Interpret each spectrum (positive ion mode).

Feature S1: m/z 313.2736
55.055 Th, 4 C4H7+
57.034 Th, 23 C3H5O+
57.071 Th, 78 C4H9+
64.890 Th, 3
67.055 Th, 11 C5H7+
69.071 Th, 14 C5H9+
71.086 Th, 57 C5H11+
81.071 Th, 17 C6H9+
83.086 Th, 22 C6H11+
85.102 Th, 37 C6H13+
89.060 Th, 4
95.086 Th, 39 C7H11+
97.102 Th, 11 C7H13+
100.918 Th, 4
106.885 Th, 4
109.102 Th, 16 C8H13+
138.879 Th, 4
239.236 Th, 5 C16H31O+ (C3H6O2 lost)
257.248 Th, 8 C16H33O2+ (C3H4O lost)
313.274 Th, 100 precursor
Identity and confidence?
[M+H-H2O]+ of MG 16:0, C19H38O4. Retention 372 s.

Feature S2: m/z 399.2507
55.055 Th, 29 C4H7+
57.071 Th, 79 C4H9+
59.050 Th, 8 C3H7O+
69.071 Th, 4
81.071 Th, 8 C6H9+
83.086 Th, 39 C6H11+
95.086 Th, 12 C7H11+
97.102 Th, 4
98.985 Th, 17 H4O4P+
101.096 Th, 53 C6H13O+
107.086 Th, 6 C8H11+
109.102 Th, 7 C8H13+
121.101 Th, 5 C9H13+
125.000 Th, 6 C2H6O4P+
133.101 Th, 6 C10H13+
135.117 Th, 8 C10H15+
143.010 Th, 17 C2H8O5P+
147.117 Th, 9 C11H15+
149.132 Th, 8 C11H17+
159.118 Th, 5
161.133 Th, 9 C12H17+
175.148 Th, 5 C13H19+
189.164 Th, 4 C14H21+
199.073 Th, 100 C6H16O5P+
201.128 Th, 5 C14H17O+
299.162 Th, 32 C12H28O6P+
381.316 Th, 9
399.248 Th, 8 precursor
Identity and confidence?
Best structure, with high confidence: Tri(butoxyethyl)phosphate, CCCCOCCOP(=O)(OCCOCCCC)OCCOCCCC (C18H39O7P, [M+H]+). Retention 391 s.
Chance of each structure for C18H39O7P [M+H]+: Tri(butoxyethyl)phosphate, CCCCOCCOP(=O)(OCCOCCCC)OCCOCCCC 93%; not listed 7%

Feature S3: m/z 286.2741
55.055 Th, 13 C4H7+
71.086 Th, 7 C5H11+
83.086 Th, 22 C6H11+
95.086 Th, 20 C7H11+
100.113 Th, 11 C6H14N+
104.125 Th, 7
118.123 Th, 100 C6H16NO+
159.186 Th, 9
223.811 Th, 9
270.128 Th, 8
286.275 Th, 21 precursor
What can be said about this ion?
Ion C17H36NO2+, likely [M+H]+ of C17H35NO2; structure open. Retention 379 s.

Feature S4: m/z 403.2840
55.055 Th, 3
69.071 Th, 4
81.070 Th, 7 C6H9+
95.086 Th, 7 C7H11+
107.086 Th, 4
109.102 Th, 3
111.044 Th, 3
119.085 Th, 2
123.080 Th, 3
135.081 Th, 4 C9H11O+
135.117 Th, 3
137.132 Th, 2
145.101 Th, 4 C11H13+
147.117 Th, 5 C11H15+
151.075 Th, 100 C9H11O2+
152.078 Th, 5
159.117 Th, 2
161.133 Th, 4
165.091 Th, 5 C10H13O2+
177.091 Th, 13 C11H13O2+
191.107 Th, 63 C12H15O2+
192.110 Th, 4
205.122 Th, 16 C13H17O2+
219.138 Th, 2
325.253 Th, 8 C23H33O+ (C2H6O3 lost)
371.260 Th, 4
385.273 Th, 3
403.284 Th, 4 precursor
Best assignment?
Ion formula C25H39O4+; adduct and structure open. Retention 390 s.

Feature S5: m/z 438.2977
55.055 Th, 3
57.071 Th, 2
69.071 Th, 5
81.071 Th, 4 C6H9+
83.086 Th, 3 C6H11+
84.081 Th, 11 C5H10N+
85.102 Th, 3 C6H13+
95.086 Th, 3 C7H11+
97.102 Th, 3 C7H13+
109.102 Th, 5
123.117 Th, 2
149.095 Th, 2
155.010 Th, 8 C3H8O5P+
247.948 Th, 2
266.284 Th, 100 C18H36N+
267.288 Th, 10
284.295 Th, 47 C18H38NO+
285.298 Th, 5
364.260 Th, 5
420.288 Th, 18 C21H43NO5P+ (H2O lost)
421.292 Th, 4
438.297 Th, 20 precursor
Best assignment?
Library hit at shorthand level: LPE O-16:1 | C21H44NO6P | [M+H]+. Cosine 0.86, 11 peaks. Retention 383 s.

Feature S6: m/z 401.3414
69.071 Th, 31 C5H9+
81.071 Th, 39 C6H9+
83.086 Th, 17 C6H11+
93.070 Th, 15 C7H9+
95.086 Th, 57 C7H11+
105.070 Th, 18 C8H9+
107.086 Th, 25 C8H11+
109.102 Th, 45 C8H13+
119.086 Th, 17 C9H11+
121.101 Th, 23 C9H13+
133.101 Th, 14 C10H13+
135.117 Th, 30 C10H15+
145.101 Th, 19 C11H13+
147.117 Th, 31 C11H15+
149.096 Th, 16 C10H13O+
149.132 Th, 12 C11H17+
159.117 Th, 22 C12H15+
161.132 Th, 21 C12H17+
187.148 Th, 18 C14H19+
199.148 Th, 17 C15H19+
201.164 Th, 14 C15H21+
213.164 Th, 12 C16H21+
241.195 Th, 14 C18H25+
255.210 Th, 26
283.264 Th, 14 C18H35O2+
365.321 Th, 25 C27H41+ (2 H2O lost)
383.331 Th, 100 C27H43O+ (H2O lost)
401.341 Th, 68 precursor
Best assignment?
Ion C27H45O2+, likely [M+H]+ of C27H44O2; structure open. Retention 396 s.
Chance of each structure for C27H44O2 [M+H]+: CC(CO)CCCC(C)C1CCC2C3=CCC4CC(=O)CCC4(C)C3CCC21C 7%; CC(CCCC(C)(C)O)C1CCC2C3=CC(=O)C4CCCCC4(C)C3CCC21C 4%; cholesta-5,7-dien-3beta,25-diol, CC(CCCC(C)(C)O)C1CCC2C3=CC=C4CC(O)CCC4(C)C3CCC21C 4%; 25-Hydroxytachysterol 3, CC1=C(C=CC2=CCCC3(C)C2CCC3C(C)CCCC(C)(C)O)CC(O)CC1 4%; 25-epoxycholesterol, CC(CCC1OC1(C)C)C1CCC2C3CC=C4CC(O)CCC4(C)C3CCC12C 4%; not listed 77%

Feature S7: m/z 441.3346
52.016 Th, 5
59.945 Th, 6
69.071 Th, 16 C5H9+
81.070 Th, 15 C6H9+
93.070 Th, 17 C7H9+
95.086 Th, 20 C7H11+
97.102 Th, 8 C7H13+
107.085 Th, 16 C8H11+
109.101 Th, 26 C8H13+
111.117 Th, 7 C8H15+
121.102 Th, 15 C9H13+
133.102 Th, 19 C10H13+
135.117 Th, 12 C10H15+
149.096 Th, 38 C10H13O+
149.133 Th, 10 C11H17+
159.117 Th, 8 C12H15+
165.091 Th, 11 C10H13O2+
175.148 Th, 8 C13H19+
189.164 Th, 7 C14H21+
229.197 Th, 8
395.786 Th, 7
441.339 Th, 100 precursor
Annotation?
Ion formula C29H45O3+; adduct and structure open. Retention 392 s.
Chance of each structure: 13'-hydroxy-alpha-tocotrienol, CC(=CCCC(C)=CCCC(C)=CCCC1(C)CCc2c(C)c(O)c(C)c(C)c2O1)CO as [M+H]+ 10%; CC(C)C1=C2C3CCC4C(C)(CCC5C(C)(C)C(O)CCC54C)C3CCC2(C=O)CC1=O as [M+H]+ 6%; CC(=CCCC(C)=CCCC(C)=CCCC(C)(O)CCc1c(C)c(O)c(C)c(C)c1O)CO as [M+H-H2O]+ 4%; CC1C(=O)CCC2C3(C)CCC4CC5CC(C)(C)CCC5(C)CC4(C)C3C(=O)CC12C=O as [M+H]+ 3%; not listed 77%

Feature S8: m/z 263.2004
67.055 Th, 15 C5H7+
69.071 Th, 13 C5H9+
79.055 Th, 12 C6H7+
81.071 Th, 34 C6H9+
83.086 Th, 13 C6H11+
93.070 Th, 41 C7H9+
95.086 Th, 50 C7H11+
105.070 Th, 13 C8H9+
107.086 Th, 53 C8H11+
109.101 Th, 34 C8H13+
119.086 Th, 18 C9H11+
121.102 Th, 46 C9H13+
123.117 Th, 12 C9H15+
133.101 Th, 16 C10H13+
135.117 Th, 47 C10H15+
147.117 Th, 25 C11H15+
149.096 Th, 30 C10H13O+
149.133 Th, 86 C11H17+
161.133 Th, 10 C12H17+
163.149 Th, 10 C12H19+
167.107 Th, 9 C10H15O2+ (C7H12 lost)
189.128 Th, 11 C13H17O+ (C4H10O lost)
193.123 Th, 11 C12H17O2+ (C5H10 lost)
203.180 Th, 23 C15H23+ (C2H4O2 lost)
207.138 Th, 17 C13H19O2+ (C4H8 lost)
227.179 Th, 17 C17H23+ (2 H2O lost)
245.190 Th, 17 C17H25O+ (H2O lost)
263.201 Th, 100 precursor
What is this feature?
Ion formula C17H27O2+; adduct and structure open. Retention 402 s.

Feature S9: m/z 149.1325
53.039 Th, 2
55.055 Th, 3 C4H7+ (C7H10 lost)
65.040 Th, 1
67.055 Th, 8 C5H7+ (C6H10 lost)
67.936 Th, 3
69.071 Th, 6 C5H9+ (C6H8 lost)
79.055 Th, 15 C6H7+ (C5H10 lost)
80.059 Th, 2
81.071 Th, 38 C6H9+ (C5H8 lost)
83.086 Th, 3 C6H11+ (C5H6 lost)
90.094 Th, 1
91.055 Th, 6 C7H7+ (C4H10 lost)
93.070 Th, 60 C7H9+ (C4H8 lost)
94.074 Th, 2
95.049 Th, 2
95.086 Th, 7 C7H11+ (C4H6 lost)
105.070 Th, 8 C8H9+ (C3H8 lost)
107.086 Th, 45 C8H11+ (C3H6 lost)
108.089 Th, 2
119.086 Th, 2
121.029 Th, 9
121.037 Th, 2
121.101 Th, 32 C9H13+ (C2H4 lost)
122.105 Th, 2
126.972 Th, 4
140.951 Th, 2
149.132 Th, 100 precursor
What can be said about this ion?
Ion formula C11H17+; adduct and structure open. Retention 396 s.

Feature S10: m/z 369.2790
69.071 Th, 9 C5H9+
81.071 Th, 14 C6H9+
93.070 Th, 11 C7H9+
95.086 Th, 22 C7H11+
102.092 Th, 19
105.071 Th, 9 C8H9+
109.102 Th, 13 C8H13+
121.102 Th, 15 C9H13+
133.102 Th, 13 C10H13+
135.117 Th, 13 C10H15+
145.101 Th, 15 C11H13+
147.117 Th, 19 C11H15+
157.101 Th, 13 C12H13+
159.117 Th, 22 C12H15+
173.133 Th, 21 C13H17+
185.132 Th, 10 C14H17+
186.140 Th, 26 C14H18+•
187.148 Th, 17 C14H19+
189.163 Th, 11 C14H21+
198.140 Th, 19 C15H18+•
199.148 Th, 25 C15H19+
213.164 Th, 12 C16H21+
227.180 Th, 13 C17H23+
241.195 Th, 9 C18H25+
268.218 Th, 9 C20H28+•
287.201 Th, 55 C19H27O2+ (C6H10 lost)
299.200 Th, 54
369.278 Th, 100 precursor
What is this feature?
Ion formula C25H37O2+; adduct and structure open. Retention 384 s.
Chance of each structure for C25H40O4 [M+H-2H2O]+: C=C1CC2CC(O)CCC2(C)C2CC(O)C3(C)C(C(C)CCC(=O)O)CCC3C12 26%; CC(CCC(=O)O)C1CCC2C3CCC4CC(OC=O)CCC4(C)C3CCC12C 6%; CC(CCC(=O)O)C1CCC2C3C(C=O)CC4CC(O)CCC4(C)C3CCC12C 5%; C=C1C(O)C2C(CCC3(C)C(C(C)CCC(=O)O)CCC23)C2(C)CCC(O)CC12 3%; not listed 60%

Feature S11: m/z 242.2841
57.071 Th, 39 C4H9+
71.086 Th, 24 C5H11+
85.102 Th, 17 C6H13+
133.022 Th, 5
137.039 Th, 6
242.284 Th, 100 precursor
Annotation?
Ion formula C16H36N+; adduct and structure open. Class: Organonitrogen compounds. Retention 387 s.

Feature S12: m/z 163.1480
53.968 Th, 3
55.055 Th, 4 C4H7+
56.062 Th, 3
67.055 Th, 6 C5H7+ (C7H12 lost)
69.071 Th, 10 C5H9+ (C7H10 lost)
72.938 Th, 26
79.055 Th, 15 C6H7+ (C6H12 lost)
81.070 Th, 47 C6H9+ (C6H10 lost)
83.086 Th, 6 C6H11+ (C6H8 lost)
90.948 Th, 10
93.070 Th, 30 C7H9+ (C5H10 lost)
95.086 Th, 37 C7H11+ (C5H8 lost)
100.025 Th, 6
105.034 Th, 29
107.086 Th, 71 C8H11+ (C4H8 lost)
108.959 Th, 4
113.964 Th, 68
116.966 Th, 5
121.102 Th, 45 C9H13+ (C3H6 lost)
131.974 Th, 43
135.081 Th, 4
135.117 Th, 9 C10H15+ (C2H4 lost)
154.990 Th, 8
163.148 Th, 100 precursor
What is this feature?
Ion formula C12H19+; adduct and structure open. Retention 397 s.

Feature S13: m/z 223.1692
67.055 Th, 25 C5H7+
69.071 Th, 13 C5H9+
81.070 Th, 43 C6H9+
83.086 Th, 7 C6H11+
93.070 Th, 29 C7H9+
95.086 Th, 78 C7H11+
107.086 Th, 52 C8H11+
109.102 Th, 100 C8H13+
110.105 Th, 7
119.086 Th, 8 C9H11+
121.101 Th, 33 C9H13+
123.117 Th, 10 C9H15+
131.086 Th, 13
132.947 Th, 7
135.081 Th, 13 C9H11O+ (C5H12O lost)
145.101 Th, 14 C11H13+ (C3H10O2 lost)
147.117 Th, 12 C11H15+ (C3H8O2 lost)
149.024 Th, 7
149.096 Th, 15 C10H13O+ (C4H10O lost)
159.117 Th, 9 C12H15+ (C2H8O2 lost)
161.132 Th, 17 C12H17+ (C2H6O2 lost)
163.148 Th, 76 C12H19+ (C2H4O2 lost)
164.152 Th, 8
167.107 Th, 10 C10H15O2+ (C4H8 lost)
187.148 Th, 45 C14H19+ (2 H2O lost)
205.159 Th, 42 C14H21O+ (H2O lost)
206.163 Th, 7
223.170 Th, 37 precursor
Identity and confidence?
Ion formula C14H23O2+; adduct and structure open. Retention 402 s.

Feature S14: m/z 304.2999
58.066 Th, 15 C3H8N+
81.070 Th, 3 C6H9+
91.055 Th, 55 C7H7+
95.086 Th, 3 C7H11+
108.979 Th, 2
119.086 Th, 2 C9H11+
135.118 Th, 2 C10H15+
145.103 Th, 2
180.102 Th, 3
212.238 Th, 27 C14H30N+ (C7H8 lost)
241.112 Th, 3
244.960 Th, 2
259.122 Th, 4
301.892 Th, 2
304.300 Th, 100 precursor
What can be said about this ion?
[M]+ of C21H38N: Benzododecinium, CCCCCCCCCCCC[N+](C)(C)Cc1ccccc1, or an isomer much like it. Retention 372 s.
Chance of each structure for C21H38N [M]+: Benzododecinium, CCCCCCCCCCCC[N+](C)(C)Cc1ccccc1 94%; not listed 6%

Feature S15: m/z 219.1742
56.966 Th, 3
57.071 Th, 15 C4H9+
78.918 Th, 2
81.070 Th, 3 C6H9+
93.070 Th, 4 C7H9+
107.086 Th, 5 C8H11+
149.132 Th, 2
163.112 Th, 4 C11H15O+ (C4H8 lost)
172.953 Th, 2
201.164 Th, 3 C15H21+ (H2O lost)
203.143 Th, 5 C14H19O+ (CH4 lost)
219.174 Th, 100 precursor
Identity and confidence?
Ion C15H23O+, likely [M+H]+ of C15H22O; structure open. Retention 392 s.
Chance of each structure for C15H22O [M+H]+: 3,5-Di-tert-butylbenzaldehyde, CC(C)(C)c1cc(C=O)cc(C(C)(C)C)c1 24%; not listed 76%

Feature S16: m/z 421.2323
69.071 Th, 1
81.070 Th, 1
141.089 Th, 2 C6H14NaO2+
146.982 Th, 50 C2H5NaO4P+
164.993 Th, 1
203.044 Th, 9 C6H13NaO4P+
221.055 Th, 15 C6H15NaO5P+
247.073 Th, 1
321.143 Th, 39 C12H27NaO6P+
322.147 Th, 3
421.232 Th, 100 precursor
Best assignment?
Ion C18H39NaO7P+, likely [M+Na]+ of C18H39O7P; structure open. Class: Organic phosphoric acids and derivatives. Retention 393 s.
Chance of each structure for C18H39O7P [M+Na]+: Tri(butoxyethyl)phosphate, CCCCOCCOP(=O)(OCCOCCCC)OCCOCCCC 17%; not listed 83%

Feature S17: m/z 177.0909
58.066 Th, 16
67.055 Th, 10 C5H7+
69.071 Th, 10 C5H9+
81.071 Th, 13 C6H9+ (C5H4O2 lost)
91.055 Th, 12 C7H7+ (C4H6O2 lost)
93.071 Th, 14 C7H9+ (C4H4O2 lost)
95.086 Th, 23 C7H11+ (C4H2O2 lost)
107.086 Th, 22 C8H11+ (C3H2O2 lost)
111.996 Th, 6
119.050 Th, 46 C8H7O+ (C3H6O lost)
121.065 Th, 11 C8H9O+ (C3H4O lost)
121.101 Th, 37 C9H13+ (C2O2 lost)
123.873 Th, 5
131.085 Th, 9 C10H11+ (CH2O2 lost)
135.118 Th, 14
145.028 Th, 7
149.096 Th, 18 C10H13O+ (CO lost)
177.091 Th, 100 precursor
Best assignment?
Ion formula C11H13O2+; adduct and structure open. Retention 394 s.

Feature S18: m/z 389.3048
54.081 Th, 5
95.086 Th, 6 C7H11+
135.081 Th, 100 C9H11O+
136.084 Th, 8
161.096 Th, 10 C11H13O+
175.112 Th, 15 C12H15O+
189.127 Th, 9 C13H17O+
371.296 Th, 13 C25H39O2+ (H2O lost)
What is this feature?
Ion formula C25H41O3+; adduct and structure open. Retention 394 s.

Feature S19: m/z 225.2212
55.055 Th, 7 C4H7+
56.966 Th, 4
57.034 Th, 3
57.071 Th, 27 C4H9+
67.055 Th, 11 C5H7+
69.071 Th, 10 C5H9+
71.086 Th, 5 C5H11+
73.065 Th, 6 C4H9O+
81.070 Th, 22 C6H9+
83.086 Th, 8 C6H11+
85.102 Th, 100 C6H13+
95.086 Th, 39 C7H11+
97.102 Th, 13 C7H13+
100.965 Th, 3
109.102 Th, 22 C8H13+
111.117 Th, 5 C8H15+
113.096 Th, 95 C7H13O+
123.117 Th, 13 C9H15+
124.873 Th, 3
137.132 Th, 5 C10H17+ (C5H12O lost)
141.128 Th, 7 C9H17O+ (C6H12 lost)
207.210 Th, 7 C15H27+ (H2O lost)
225.222 Th, 18 precursor
Which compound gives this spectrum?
Ion formula C15H29O+; adduct and structure open. Retention 385 s.

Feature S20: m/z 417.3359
61.902 Th, 4
69.071 Th, 10 C5H9+
81.070 Th, 14 C6H9+
95.086 Th, 14 C7H11+
97.065 Th, 8 C6H9O+
107.086 Th, 8 C8H11+
109.065 Th, 6 C7H9O+
109.102 Th, 14 C8H13+
121.101 Th, 9 C9H13+
123.117 Th, 5 C9H15+
134.027 Th, 7
149.096 Th, 10 C10H13O+
149.133 Th, 7 C11H17+
165.091 Th, 100 C10H13O2+
177.091 Th, 8 C11H13O2+
191.106 Th, 11 C12H15O2+
205.122 Th, 14 C13H17O2+
255.212 Th, 6 C19H27+
348.000 Th, 6
364.199 Th, 5
388.852 Th, 5
399.329 Th, 11
417.340 Th, 10 precursor
Best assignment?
Ion formula C27H45O3+; adduct and structure open. Retention 395 s.

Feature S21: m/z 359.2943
67.055 Th, 17 C5H7+
69.071 Th, 10 C5H9+
81.070 Th, 63 C6H9+
83.086 Th, 12 C6H11+
93.070 Th, 30 C7H9+
95.086 Th, 70 C7H11+
107.086 Th, 39 C8H11+
109.102 Th, 47 C8H13+
119.086 Th, 10 C9H11+
121.101 Th, 62 C9H13+
123.117 Th, 19 C9H15+
133.101 Th, 14 C10H13+
135.117 Th, 86 C10H15+
147.117 Th, 16 C11H15+
149.133 Th, 65 C11H17+
153.091 Th, 10 C9H13O2+
161.132 Th, 13 C12H17+
163.148 Th, 36 C12H19+
167.107 Th, 9 C10H15O2+
177.127 Th, 16 C12H17O+
177.164 Th, 14 C13H21+
181.122 Th, 17 C11H17O2+
189.163 Th, 14 C14H21+
195.138 Th, 28 C12H19O2+
203.179 Th, 10 C15H23+
209.154 Th, 9 C13H21O2+
249.185 Th, 12 C16H25O2+
359.294 Th, 100 precursor
What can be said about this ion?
Level 2: Lithocholic acid | C24H40O3 | [M+H-H2O]+ | CC(CCC(=O)O)C1CCC2C3CCC4CC(O)CCC4(C)C3CCC12C. Retention 395 s.

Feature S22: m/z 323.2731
81.070 Th, 11 C6H9+
93.070 Th, 5 C7H9+
95.086 Th, 9 C7H11+
107.086 Th, 8 C8H11+
109.101 Th, 7 C8H13+
119.086 Th, 5 C9H11+
121.101 Th, 7 C9H13+
123.117 Th, 5 C9H15+
133.101 Th, 6 C10H13+
135.117 Th, 7 C10H15+
145.101 Th, 5 C11H13+
147.117 Th, 5 C11H15+
149.132 Th, 7 C11H17+
159.117 Th, 8 C12H15+
161.132 Th, 7 C12H17+
171.117 Th, 4 C13H15+
173.132 Th, 4 C13H17+
175.148 Th, 4 C13H19+
187.148 Th, 9 C14H19+
199.148 Th, 6 C15H19+
201.163 Th, 5 C15H21+
213.164 Th, 17 C16H21+
215.179 Th, 6 C16H23+
227.179 Th, 7 C17H23+ (C7H12 lost)
229.194 Th, 5
241.196 Th, 6 C18H25+ (C6H10 lost)
267.211 Th, 5 C20H27+ (C4H8 lost)
323.273 Th, 100 precursor
Best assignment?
Ion formula C24H35+; adduct and structure open. Retention 398 s.

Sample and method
Sample origin: Rattus norvegicus
Instrument: Q Exactive
Run details: sleep: ad libitum; time: time point 3; extract: methanol-water methanol-water (1:1); latitude and longitude as deposited: 42.06 N, 87.67 W; method: C18 reverse phase, positive mode, Q Exactive; strain: Sprague Dawley; treatment: prebiotic diet (GOS and polydextrose); material: feces
Dataset: ONR Primary - Stool and Plasma
Accession: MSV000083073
